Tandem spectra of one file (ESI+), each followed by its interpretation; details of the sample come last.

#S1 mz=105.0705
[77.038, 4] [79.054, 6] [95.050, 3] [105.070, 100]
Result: Ion formula C8H9+; adduct and structure open. Estimated probability 0.97. tR 43 s.
Annotated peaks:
  77.038 C6H5+ loss of C2H4
  79.054 C6H7+ loss of C2H2
  105.070 precursor

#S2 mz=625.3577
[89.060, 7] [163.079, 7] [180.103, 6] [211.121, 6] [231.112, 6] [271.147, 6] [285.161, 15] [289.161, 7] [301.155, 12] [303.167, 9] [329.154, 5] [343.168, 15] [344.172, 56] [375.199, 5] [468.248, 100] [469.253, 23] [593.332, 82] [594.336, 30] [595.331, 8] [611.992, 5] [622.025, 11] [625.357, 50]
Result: Likely formula C34H48N4O7 ([M+H]+, ion C34H49N4O7+). Class: Tetrapyrroles and derivatives. Estimated probability 0.90. tR 214 s.
Annotated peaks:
  231.112 C13H15N2O2+
  271.147 C21H19+
  301.155 C17H21N2O3+
  303.167 C12H23N4O5+
  329.154 C23H21O2+
  344.172 C19H24N2O4+•
  468.248 C26H34N3O5+
  593.332 C33H45N4O6+ loss of CH4O
  625.357 precursor

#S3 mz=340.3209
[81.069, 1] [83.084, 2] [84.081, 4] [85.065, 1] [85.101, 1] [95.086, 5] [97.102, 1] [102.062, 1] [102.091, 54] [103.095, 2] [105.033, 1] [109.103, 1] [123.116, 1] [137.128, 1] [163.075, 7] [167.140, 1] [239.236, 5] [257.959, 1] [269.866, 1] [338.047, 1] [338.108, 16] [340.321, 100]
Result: Ion formula C21H42NO2+; adduct and structure open. Estimated probability 1.00. tR 464 s.
Annotated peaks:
  84.081 C5H10N+
  95.086 C7H11+
  102.091 C5H12NO+
  239.236 C16H31O+
  340.321 precursor

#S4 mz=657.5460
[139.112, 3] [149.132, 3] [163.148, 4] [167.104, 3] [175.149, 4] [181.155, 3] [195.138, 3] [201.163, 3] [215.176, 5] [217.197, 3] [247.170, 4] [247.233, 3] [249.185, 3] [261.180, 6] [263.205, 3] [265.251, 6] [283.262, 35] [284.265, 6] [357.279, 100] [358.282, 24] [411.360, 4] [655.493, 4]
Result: Likely formula C42H72O5 ([M+H]+, ion C42H73O5+). Class: Steroids and steroid derivatives. Estimated probability 0.91. tR 522 s.
Annotated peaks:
  283.262 C18H35O2+
  357.279 C24H37O2+
Ranked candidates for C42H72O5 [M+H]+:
  CCCCCCCCC=CCCCCCCCC(=O)OC1CCC2(C)C(CCC3C2CC(O)C2(C)C(C(C)CCC(=O)O)CCC32)C1, p=30%
  CCCCCCCCC=CCCCCCCCC(=O)OC1CCC2(C)C(C1)CC(O)C1C2CCC2(C)C(C(C)CCC(=O)O)CCC12 (in silico), p=7%
  not listed, p=63%

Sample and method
Species: Homo sapiens
MS platform: maXis
Material: feces
Data set: Danone fermentation study
